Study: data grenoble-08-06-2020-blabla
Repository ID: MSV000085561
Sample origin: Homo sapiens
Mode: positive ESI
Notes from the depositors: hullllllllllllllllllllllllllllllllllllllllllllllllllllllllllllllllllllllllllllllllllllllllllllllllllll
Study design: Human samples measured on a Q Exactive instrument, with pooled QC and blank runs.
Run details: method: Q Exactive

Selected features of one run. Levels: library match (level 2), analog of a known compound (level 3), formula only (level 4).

{"spectrum": 1, "parent_mz": 173.0922, "charge": "1+", "rt_s": 63, "ms2": [[56.0503, 12, "C3H6N+ (C4H7NO3 lost)"], [58.0660, 63, "C3H8N+ (C4H5NO3 lost)"], [67.0550, 4], [70.0659, 16, "C4H8N+ (C3H5NO3 lost)"], [72.0815, 3], [86.0844, 2], [99.0921, 8, "C5H11N2+ (C2H2O3 lost)"], [101.1079, 5, "C5H13N2+ (C2O3 lost)"], [102.0554, 43, "C4H8NO2+ (C3H5NO lost)"], [109.1015, 4], [113.1074, 3], [116.0708, 6, "C5H10NO2+ (C2H3NO lost)"], [127.0868, 7, "C6H11N2O+ (CH2O2 lost)"], [127.1230, 2], [145.0972, 100, "C6H13N2O2+ (CO lost)"], [173.0922, 30, "C7H13N2O3+ precursor"]]}
-> Likely formula C7H12N2O3 ([M+H]+, ion C7H13N2O3+). Class: Carboxylic acids and derivatives. Estimated probability 0.99.
Candidates for C7H12N2O3 [M+H]+, with the chance of each: 2-(4-methyl-3-oxopiperazin-1-yl)acetic acid, CN1CCN(CC(=O)O)CC1=O (0.10); 2-(4-methyl-2-oxopiperazin-1-yl)acetic acid, CN1CCN(CC(=O)O)C(=O)C1 (0.07); 1,4-dimethyl-5-oxopiperazine-2-carboxylic acid, CN1CC(C(=O)O)N(C)CC1=O (0.07); none of these (0.76)

{"spectrum": 2, "parent_mz": 129.0661, "charge": "1+", "rt_s": 63, "ms2": [[55.0552, 2], [56.0503, 3, "C3H6N+ (C2H3NO2 lost)"], [57.0343, 5, "C3H5O+ (C2H4N2O lost)"], [58.0660, 3, "C3H8N+ (C2HNO2 lost)"], [69.0342, 5, "C4H5O+ (CH4N2O lost)"], [72.0450, 4, "C3H6NO+ (C2H3NO lost)"], [72.0815, 2], [73.0767, 3, "C3H9N2+ (C2O2 lost)"], [83.0610, 68, "C4H7N2+ (CH2O2 lost)"], [84.0450, 8, "C4H6NO+ (CH3NO lost)"], [84.0690, 3], [84.0814, 10], [101.0714, 2], [101.1078, 2], [119.0301, 2], [129.0659, 100, "C5H9N2O2+ precursor"]]}
-> Composition C5H9N2O2+; not identified further. Class: Carboxylic acids and derivatives. Estimated probability 1.00.
Candidates, with the chance of each: Glutamine, NC(=O)CCC(N)C(=O)O as [M+H-H2O]+ (0.30); 2-Amino-4-cyanobutanoic acid, N#CCCC(N)C(=O)O as [M+H]+ (0.17); 5-amino-3,4-dihydro-2H-pyrrole-2-carboxylic acid, NC1=NC(C(=O)O)CC1 as [M+H]+ (0.06); none of these (0.47)

{"spectrum": 3, "parent_mz": 132.0656, "charge": "1+", "rt_s": 63, "ms2": [[56.0503, 21, "C3H6N+ (C2H4O3 lost)"], [58.0658, 4], [60.0451, 8, "C2H6NO+ (C3H4O2 lost)"], [68.0502, 2], [72.0816, 3], [74.0607, 50, "C3H8NO+ (C2H2O2 lost)"], [86.0606, 25, "C4H8NO+ (CH2O2 lost)"], [86.0717, 4], [86.0970, 42], [87.0555, 4], [88.0398, 3], [90.0555, 100, "C3H8NO2+ (C2H2O lost)"], [102.0554, 14, "C4H8NO2+ (CH2O lost)"], [104.0704, 2], [114.0667, 3], [115.0504, 3], [115.0949, 2], [132.0656, 24, "C5H10NO3+ precursor"]]}
-> Likely formula C5H9NO3 ([M+H]+, ion C5H10NO3+). Class: Carboxylic acids and derivatives. Estimated probability 0.97.
Candidates for C5H9NO3 [M+H]+, with the chance of each: N-acetylalanine, CC(=O)NC(C)C(=O)O (0.25); none of these (0.75)

{"spectrum": 4, "parent_mz": 127.0392, "charge": "1+", "rt_s": 68, "ms2": [[53.0394, 8, "C4H5+ (C2H2O3 lost)"], [55.0187, 12, "C3H3O+ (C3H4O2 lost)"], [55.0550, 2, "C4H7+ (C2O3 lost)"], [57.0343, 4, "C3H5O+ (C3H2O2 lost)"], [67.0549, 1], [69.0342, 12, "C4H5O+ (C2H2O2 lost)"], [71.0499, 11, "C4H7O+ (C2O2 lost)"], [79.0548, 1], [81.0341, 13, "C5H5O+ (CH2O2 lost)"], [81.0453, 7], [81.0704, 5], [82.0531, 1], [82.0657, 2], [83.0133, 1, "C4H3O2+ (C2H4O lost)"], [83.0497, 1, "C5H7O+ (CO2 lost)"], [84.9603, 2], [85.0288, 2, "C4H5O2+ (C2H2O lost)"], [85.0653, 1], [85.0765, 6], [97.0290, 2, "C5H5O2+ (CH2O lost)"], [99.0446, 10, "C5H7O2+ (CO lost)"], [99.0555, 1], [99.0921, 1], [109.0288, 15, "C6H5O2+ (H2O lost)"], [109.0649, 1], [109.0764, 2], [110.0603, 1], [127.0391, 100, "C6H7O3+ precursor"]]}
-> Composition C6H7O3+; not identified further. Estimated probability 1.00.

{"spectrum": 5, "parent_mz": 128.0708, "charge": "1+", "rt_s": 68, "ms2": [[54.0347, 2], [55.0187, 2], [55.0551, 14, "C4H7+ (C2H3NO2 lost)"], [56.0503, 2], [56.9656, 4], [57.0456, 8], [69.0343, 2], [70.0658, 7, "C4H8N+ (C2H2O2 lost)"], [71.0499, 4], [72.0451, 3], [82.0294, 5, "C4H4NO+ (C2H6O lost)"], [82.0658, 100, "C5H8N+ (CH2O2 lost)"], [83.0609, 10], [86.0605, 3], [100.0250, 4], [100.0397, 3], [100.0761, 25, "C5H10NO+ (CO lost)"], [105.0039, 4], [110.0604, 7, "C6H8NO+ (H2O lost)"], [118.0351, 3], [123.0139, 2], [128.0708, 80, "C6H10NO2+ precursor"]]}
-> Composition C6H10NO2+; not identified further. Class: Carboxylic acids and derivatives. Estimated probability 1.00.

{"spectrum": 6, "parent_mz": 293.0978, "charge": "1+", "rt_s": 68, "ms2": [[56.0503, 6, "C3H6N+"], [60.0452, 6, "C2H6NO+"], [74.0607, 12, "C3H8NO+"], [86.0606, 22, "C4H8NO+"], [88.0399, 12, "C3H6NO2+"], [102.0554, 8, "C4H8NO2+ (C6H9NO6 lost)"], [114.0552, 15, "C5H8NO2+ (C5H9NO6 lost)"], [132.0656, 82, "C5H10NO3+ (C5H7NO5 lost)"], [160.0604, 100, "C6H10NO4+ from *CCN(CC(=O)O)CC(=O)O"], [247.0925, 3, "C9H15N2O6+ (CH2O2 lost)"], [293.0976, 35, "C10H17N2O8+ precursor"]]}
-> Putatively EDTA (C10H16N2O8, [M+H]+): O=C(O)CN(CCN(CC(=O)O)CC(=O)O)CC(=O)O. Compound class: Carboxylic acids and derivatives.

{"spectrum": 7, "parent_mz": 176.1282, "charge": "1+", "rt_s": 70, "ms2": [[56.0503, 29, "C3H6N+ (C5H12O3 lost)"], [56.9655, 3], [58.0659, 3], [60.0815, 4, "C3H10N+ (C5H8O3 lost)"], [70.0658, 8, "C4H8N+ (C4H10O3 lost)"], [71.0498, 4, "C4H7O+ (C4H11NO2 lost)"], [74.0608, 9, "C3H8NO+ (C5H10O2 lost)"], [85.0654, 23, "C5H9O+ (C3H9NO2 lost)"], [97.0079, 5], [98.0969, 14, "C6H12N+ (C2H6O3 lost)"], [100.1126, 4, "C6H14N+ (C2H4O3 lost)"], [102.0554, 94, "C4H8NO2+ (C4H10O lost)"], [106.9924, 3], [113.0600, 10, "C6H9O2+ (C2H9NO lost)"], [113.0716, 6], [117.0552, 6, "C5H9O3+ (C3H9N lost)"], [125.0025, 11], [130.0499, 24], [130.0655, 4], [130.0975, 4], [131.0814, 6], [132.0654, 3], [158.0028, 2], [158.0272, 3], [158.1174, 62, "C8H16NO2+ (H2O lost)"], [159.0761, 13], [160.0604, 4], [176.1281, 100, "C8H18NO3+ precursor"]]}
-> Composition C8H18NO3+; not identified further. Estimated probability 0.99.

{"spectrum": 8, "parent_mz": 130.0864, "charge": "1+", "rt_s": 72, "ms2": [[55.0551, 2], [56.0503, 9, "C3H6N+ (C3H6O2 lost)"], [70.0659, 2], [72.0815, 2], [84.0450, 50, "C4H6NO+ (C2H6O lost)"], [84.0814, 100, "C5H10N+ (CH2O2 lost)"], [84.9603, 4], [85.0290, 2], [97.0081, 8], [102.0554, 6, "C4H8NO2+ (C2H4 lost)"], [102.0917, 5, "C5H12NO+ (CO lost)"], [130.0863, 40, "C6H12NO2+ precursor"]]}
-> Composition C6H12NO2+; not identified further. Class: Carboxylic acids and derivatives. Estimated probability 1.00.

{"spectrum": 9, "parent_mz": 147.0765, "charge": "1+", "rt_s": 73, "ms2": [[56.0502, 4, "C3H6N+ (C2H5NO3 lost)"], [58.0659, 4, "C3H8N+ (C2H3NO3 lost)"], [72.0451, 4, "C3H6NO+ (C2H5NO2 lost)"], [72.0815, 17, "C4H10N+ (CHNO3 lost)"], [84.0450, 100, "C4H6NO+ (CH5NO2 lost)"], [84.0814, 43], [85.0286, 2], [88.0481, 2], [101.0713, 5, "C4H9N2O+ (CH2O2 lost)"], [102.0554, 6, "C4H8NO2+ (CH3NO lost)"], [116.0708, 3], [130.0500, 74, "C5H8NO3+ (NH3 lost)"], [130.0864, 15], [147.0751, 6]]}
-> C5H10N2O3, seen as [M+H]+; assigned to Glutamine, NC(=O)CCC(N)C(=O)O. Class: Carboxylic acids and derivatives. Estimated probability 0.92.
Candidates for C5H10N2O3 [M+H]+, with the chance of each: Glutamine, NC(=O)CCC(N)C(=O)O (0.92); none of these (0.08)

{"spectrum": 10, "parent_mz": 143.1179, "charge": "1+", "rt_s": 73, "ms2": [[55.0186, 2, "C3H3O+ (C4H12N2 lost)"], [55.0550, 2, "C4H7+ (C3H8N2O lost)"], [56.0503, 4, "C3H6N+ (C4H9NO lost)"], [58.0660, 3, "C3H8N+ (C4H7NO lost)"], [69.0342, 11, "C4H5O+ (C3H10N2 lost)"], [70.0658, 7, "C4H8N+ (C3H7NO lost)"], [74.0606, 2, "C3H8NO+ (C4H7N lost)"], [84.0814, 49, "C5H10N+ (C2H5NO lost)"], [85.0288, 2], [97.0290, 4], [97.0764, 2, "C5H9N2+ (C2H6O lost)"], [98.0606, 3, "C5H8NO+ (C2H7N lost)"], [98.0968, 4, "C6H12N+ (CH3NO lost)"], [114.0917, 4, "C6H12NO+ (CH3N lost)"], [125.0235, 6], [143.1179, 100, "C7H15N2O+ precursor"]]}
-> Composition C7H15N2O+; not identified further. Estimated probability 1.00.
Candidates for C7H16N2O2 [M+H-H2O]+, with the chance of each: N-Methyllysine, CNCCCCC(N)C(=O)O (0.30); none of these (0.70)

{"spectrum": 11, "parent_mz": 203.1391, "charge": "1+", "rt_s": 74, "ms2": [[58.0659, 2], [60.0450, 3], [60.0816, 19, "C3H10N+ (C6H9NO3 lost)"], [70.0658, 4, "C4H8N+ (C5H11NO3 lost)"], [72.0449, 4], [72.0813, 2], [84.0814, 12, "C5H10N+ (C4H9NO3 lost)"], [85.0290, 100, "C4H5O2+ (C5H14N2O lost)"], [98.0968, 9, "C6H12N+ (C3H7NO3 lost)"], [99.0445, 9, "C5H7O2+ (C4H12N2O lost)"], [100.0761, 33, "C5H10NO+ (C4H9NO2 lost)"], [101.0235, 3], [102.0551, 6, "C4H8NO2+ (C5H11NO lost)"], [116.0712, 5, "C5H10NO2+ (C4H9NO lost)"], [126.0915, 4], [130.0864, 4, "C6H12NO2+ (C3H7NO lost)"], [143.1180, 7, "C7H15N2O+ (C2H4O2 lost)"], [144.1017, 4], [145.0495, 48], [161.1281, 2], [203.1384, 26, "C9H19N2O3+ precursor"]]}
-> Composition C9H19N2O3+; not identified further. Estimated probability 1.00.
Candidates for C9H19N2O3 [M]+, with the chance of each: 3-acetamido-4-(trimethylazaniumyl)butanoate, CC(=O)NC(CC(=O)O)C[N+](C)(C)C (0.07); (2-acetyloxy-4-amino-4-oxobutyl)-trimethylazanium, CC(=O)OC(CC(N)=O)C[N+](C)(C)C (0.04); none of these (0.89)

{"spectrum": 12, "parent_mz": 133.0319, "charge": "1+", "rt_s": 77, "ms2": [[57.0344, 5, "C3H5O+ (C2H4OS lost)"], [58.9958, 11, "C2H3S+ (C3H6O2 lost)"], [61.0114, 62, "C2H5S+ (C3H4O2 lost)"], [70.0657, 3], [74.9907, 6, "C2H3OS+ (C3H6O lost)"], [75.0268, 3], [85.0113, 5, "C4H5S+ (CH4O2 lost)"], [85.0292, 11, "C4H5O2+ (CH4S lost)"], [87.0268, 100, "C4H7S+ (CH2O2 lost)"], [96.9535, 3], [105.0010, 6, "C3H5O2S+ (C2H4 lost)"], [105.0374, 7, "C4H9OS+ (CO lost)"], [121.1542, 3], [133.0318, 54, "C5H9O2S+ precursor"]]}
-> Likely formula C5H8O2S ([M+H]+, ion C5H9O2S+). Class: Lactones. Estimated probability 0.93.
Candidates for C5H8O2S [M+H]+, with the chance of each: 3-methylsulfanyloxolan-2-one, CSC1CCOC1=O (0.42); none of these (0.58)

{"spectrum": 13, "parent_mz": 245.0769, "charge": "1+", "rt_s": 78, "ms2": [[55.0185, 5, "C3H3O+ (C6H10N2O5 lost)"], [70.0659, 6], [77.0425, 4], [82.0292, 10, "C4H4NO+ (C5H9NO5 lost)"], [84.0449, 9, "C4H6NO+ (C5H7NO5 lost)"], [91.0578, 5], [92.0499, 7, "C6H6N+ (C3H7NO6 lost)"], [96.0449, 7, "C5H6NO+ (C4H7NO5 lost)"], [100.0397, 21, "C4H6NO2+ (C5H7NO4 lost)"], [108.0448, 5, "C6H6NO+ (C3H7NO5 lost)"], [110.0606, 5, "C6H8NO+ (C3H5NO5 lost)"], [112.0396, 4, "C5H6NO2+ (C4H7NO4 lost)"], [116.0708, 4], [120.0448, 13, "C7H6NO+ (C2H7NO5 lost)"], [125.0347, 81, "C5H5N2O2+ (C4H8O4 lost)"], [139.0499, 9, "C6H7N2O2+ (C3H6O4 lost)"], [148.0392, 15, "C8H6NO2+ (CH7NO4 lost)"], [151.0504, 8, "C7H7N2O2+ (C2H6O4 lost)"], [155.0451, 59, "C6H7N2O3+ (C3H6O3 lost)"], [156.1386, 9], [163.0501, 26, "C8H7N2O2+ (CH6O4 lost)"], [166.0495, 12, "C8H8NO3+ (CH5NO3 lost)"], [167.0451, 28, "C7H7N2O3+ (C2H6O3 lost)"], [179.0452, 37, "C8H7N2O3+ (CH6O3 lost)"], [181.0605, 4, "C8H9N2O3+ (CH2O2 + H2O lost)"], [191.0450, 66, "C9H7N2O3+ (3 H2O lost)"], [209.0555, 100, "C9H9N2O4+ (2 H2O lost)"], [245.0752, 10, "C9H13N2O6+ precursor"]]}
-> Level 2: Pseudouridine | C9H12N2O6 | [M+H]+ | OCC1OC(c2cnc(O)nc2O)C(O)C1O. (Nucleoside and nucleotide analogues)

{"spectrum": 14, "parent_mz": 307.1133, "charge": "1+", "rt_s": 78, "ms2": [[56.0503, 21, "C3H6N+"], [56.9656, 7], [60.0451, 6, "C2H6NO+"], [74.0607, 16, "C3H8NO+"], [86.0606, 22, "C4H8NO+"], [88.0399, 13, "C3H6NO2+"], [88.0763, 8, "C4H10NO+"], [100.0762, 10, "C5H10NO+"], [102.0553, 18, "C4H8NO2+"], [114.0552, 18, "C5H8NO2+ (C6H11NO6 lost)"], [116.0708, 6, "C5H10NO2+ (C6H9NO6 lost)"], [128.0706, 15, "C6H10NO2+ (C5H9NO6 lost)"], [128.1071, 6, "C7H14NO+ (C4H5NO7 lost)"], [132.0656, 74, "C5H10NO3+ (C6H9NO5 lost)"], [143.0013, 4], [146.0811, 42, "C6H12NO3+ (C5H7NO5 lost)"], [146.1176, 10, "C7H16NO2+ (C4H3NO6 lost)"], [156.1021, 5, "C8H14NO2+ (C3H5NO6 lost)"], [160.0604, 100, "C6H10NO4+ (C5H9NO4 lost)"], [161.0121, 6], [163.0180, 15], [174.0761, 68, "C7H12NO4+ (C4H7NO4 lost)"], [174.1123, 41, "C8H16NO3+ (C3H3NO5 lost)"], [188.9969, 9], [207.0078, 10], [235.0028, 16], [253.0132, 7], [307.1133, 63, "C11H19N2O8+ precursor"]]}
-> Likely formula C11H18N2O8 ([M+H]+, ion C11H19N2O8+). Class: Carboxylic acids and derivatives. Estimated probability 0.96.

{"spectrum": 15, "parent_mz": 162.1125, "charge": "1+", "rt_s": 79, "ms2": [[56.0501, 1], [56.9655, 1], [57.0343, 1, "C3H5O+ (C4H11NO2 lost)"], [58.0661, 1], [60.0816, 24, "C3H10N+ (C4H6O3 lost)"], [62.0606, 1], [72.0449, 1], [84.9603, 6], [85.0290, 10, "C4H5O2+ (C3H11NO lost)"], [88.0398, 2, "C3H6NO2+ (C4H10O lost)"], [98.0605, 3, "C5H8NO+ (C2H8O2 lost)"], [98.0966, 1], [101.0237, 1], [102.0917, 8, "C5H12NO+ (C2H4O2 lost)"], [102.9706, 1], [103.0394, 28, "C4H7O3+ (C3H9N lost)"], [116.0531, 1], [116.0706, 2, "C5H10NO2+ (C2H6O lost)"], [116.9719, 1], [126.0551, 8], [131.0184, 1], [139.0290, 1], [144.0654, 5], [145.0344, 1], [162.1124, 100, "C7H16NO3+ precursor"]]}
-> Composition C7H16NO3+; not identified further. Class: Organonitrogen compounds. Estimated probability 1.00.

{"spectrum": 16, "parent_mz": 248.1493, "charge": "1+", "rt_s": 79, "ms2": [[60.0816, 12, "C3H10N+ (C8H12O5 lost)"], [85.0290, 100, "C4H5O2+ (C7H17NO3 lost)"], [87.0447, 5], [103.0394, 13, "C4H7O3+ (C7H15NO2 lost)"], [116.0709, 3], [144.1020, 3, "C7H14NO2+ (C4H8O3 lost)"], [145.0494, 3], [161.0643, 3], [189.0756, 11, "C8H13O5+ (C3H9N lost)"], [248.1491, 87, "C11H22NO5+ precursor"]]}
-> [M+H]+ of CAR 4:0;O, C11H21NO5; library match, given at the level the spectrum supports. Class: acylcarnitine.

{"spectrum": 17, "parent_mz": 210.0609, "charge": "1+", "rt_s": 80, "ms2": [[68.9977, 6, "C3HO2+ (C3H11NO5 lost)"], [111.0078, 8, "C5H3O3+ (CH9NO4 lost)"], [129.0183, 100, "C5H5O4+ (CH7NO3 lost)"], [139.0025, 34], [147.0287, 57, "C5H7O5+ (CH5NO2 lost)"], [157.0133, 43, "C6H5O5+ (2 H2O + NH3 lost)"], [169.0353, 4], [175.0236, 39, "C6H7O6+ (H2O + NH3 lost)"], [190.8228, 2], [193.0338, 8], [199.9050, 2]]}
-> Level 2: Citric acid | C6H8O7 | [M+NH4]+ | O=C(O)CC(O)(CC(=O)O)C(=O)O. Compound class: Organic acids and derivatives / Carboxylic acids and derivatives.

{"spectrum": 18, "parent_mz": 189.0870, "charge": "1+", "rt_s": 81, "ms2": [[56.0503, 35, "C3H6N+ (C4H7NO4 lost)"], [58.0660, 12, "C3H8N+ (C4H5NO4 lost)"], [70.0659, 4, "C4H8N+ (C3H5NO4 lost)"], [74.0608, 3], [84.0814, 3], [88.0400, 2], [102.0554, 100, "C4H8NO2+ (C3H5NO2 lost)"], [114.0553, 5, "C5H8NO2+ (C2H5NO2 lost)"], [126.0914, 3], [130.0499, 2], [130.0737, 3], [132.0654, 4], [143.0815, 10, "C6H11N2O2+ (CH2O2 lost)"], [145.0971, 3], [160.0606, 4, "C6H10NO4+ (CH3N lost)"], [189.0870, 24, "C7H13N2O4+ precursor"]]}
-> Composition C7H13N2O4+; not identified further. Class: Carboxylic acids and derivatives. Possibly formed in the source. Estimated probability 1.00.

{"spectrum": 19, "parent_mz": 160.0604, "charge": "1+", "rt_s": 81, "ms2": [[55.0550, 6, "C4H7+ (C2H3NO4 lost)"], [56.0503, 16, "C3H6N+ (C3H4O4 lost)"], [56.9430, 3], [60.0452, 16, "C2H6NO+ (C4H4O3 lost)"], [60.0815, 9, "C3H10N+ (C3O4 lost)"], [72.9378, 6], [74.0607, 21, "C3H8NO+ (C3H2O3 lost)"], [83.0498, 3], [86.0606, 45, "C4H8NO+ (C2H2O3 lost)"], [88.0398, 26, "C3H6NO2+ (C3H4O2 lost)"], [90.9481, 3], [100.0762, 3], [101.0601, 18, "C5H9O2+ (CHNO2 lost)"], [102.0553, 12, "C4H8NO2+ (C2H2O2 lost)"], [104.0709, 4, "C4H10NO2+ (C2O2 lost)"], [113.9639, 9], [114.0552, 34, "C5H8NO2+ (CH2O2 lost)"], [114.0915, 6], [118.0653, 13], [130.0699, 2], [131.9743, 5], [132.0656, 100, "C5H10NO3+ (CO lost)"], [142.0862, 5], [160.0604, 23, "C6H10NO4+ precursor"]]}
-> Composition C6H10NO4+; not identified further. Class: Carboxylic acids and derivatives. Possibly formed in the source. Estimated probability 0.99.

{"spectrum": 20, "parent_mz": 192.0689, "charge": "1+", "rt_s": 82, "ms2": [[71.0499, 14, "C4H7O+ (C3H7NO2S lost)"], [76.0222, 4], [88.0398, 4, "C3H6NO2+ (C4H8OS lost)"], [103.0216, 100, "C4H7OS+ (C3H7NO2 lost)"], [105.0007, 3], [122.0272, 20, "C3H8NO2S+ (C4H6O lost)"], [146.0271, 5, "C5H8NO2S+ (C2H6O lost)"], [146.0449, 3], [175.0422, 4, "C7H11O3S+ (NH3 lost)"], [192.0672, 3]]}
-> Likely formula C7H13NO3S ([M+H]+, ion C7H14NO3S+). Class: Carboxylic acids and derivatives. Estimated probability 1.00.
Candidates for C7H13NO3S [M+H]+, with the chance of each: CC(=O)CCSCC(N)C(=O)O (in silico) (0.18); 2-(4-hydroxybut-2-enylamino)-3-sulfanylpropanoic acid, O=C(O)C(CS)NCC=CCO (0.06); 2-amino-3-(4-oxobutan-2-ylsulfanyl)propanoic acid, CC(CC=O)SCC(N)C(=O)O (0.04); none of these (0.72)

{"spectrum": 21, "parent_mz": 142.0863, "charge": "1+", "rt_s": 82, "ms2": [[55.0185, 1], [56.0502, 2], [56.9431, 4], [68.0502, 23, "C4H6N+ (C3H6O2 lost)"], [69.0342, 4, "C4H5O+ (C3H7NO lost)"], [70.0658, 2, "C4H8N+ (C3H4O2 lost)"], [72.0813, 1], [72.9378, 9], [86.0608, 1], [90.9482, 5], [96.0447, 1], [96.0812, 60, "C6H10N+ (CH2O2 lost)"], [108.9586, 1], [113.9638, 8], [114.0552, 3, "C5H8NO2+ (C2H4 lost)"], [114.0915, 3, "C6H12NO+ (CO lost)"], [120.0239, 1], [124.0759, 2], [125.0237, 3], [131.9743, 7], [142.0863, 100, "C7H12NO2+ precursor"]]}
-> Composition C7H12NO2+; not identified further. Class: Carboxylic acids and derivatives. Possibly formed in the source. Estimated probability 1.00.

{"spectrum": 22, "parent_mz": 159.0765, "charge": "1+", "rt_s": 82, "ms2": [[55.9352, 4], [56.0503, 14, "C3H6N+ (C3H5NO3 lost)"], [58.0660, 3], [70.0659, 5, "C4H8N+ (C2H3NO3 lost)"], [71.0499, 3], [72.0451, 9, "C3H6NO+ (C3H5NO2 lost)"], [72.0815, 10, "C4H10N+ (C2HNO3 lost)"], [72.9378, 5], [85.0766, 5, "C4H9N2+ (C2H2O3 lost)"], [86.0607, 6, "C4H8NO+ (C2H3NO2 lost)"], [88.0399, 5, "C3H6NO2+ (C3H5NO lost)"], [90.9483, 3], [95.0861, 4], [102.0554, 31, "C4H8NO2+ (C2H3NO lost)"], [113.0238, 4], [113.0599, 3], [113.0715, 4, "C5H9N2O+ (CH2O2 lost)"], [113.9641, 4], [114.0552, 7, "C5H8NO2+ (CH3NO lost)"], [117.9595, 3], [125.0029, 3], [129.0659, 100, "C5H9N2O2+ (CH2O lost)"], [130.0499, 20, "C5H8NO3+ (CH3N lost)"], [131.0814, 15, "C5H11N2O2+ (CO lost)"], [131.9741, 3], [132.0655, 11, "C5H10NO3+ (HCN lost)"], [141.0182, 26], [159.0763, 89, "C6H11N2O3+ precursor"]]}
-> Best ion formula, uncertain: C6H11N2O3+. Estimated probability 0.51.
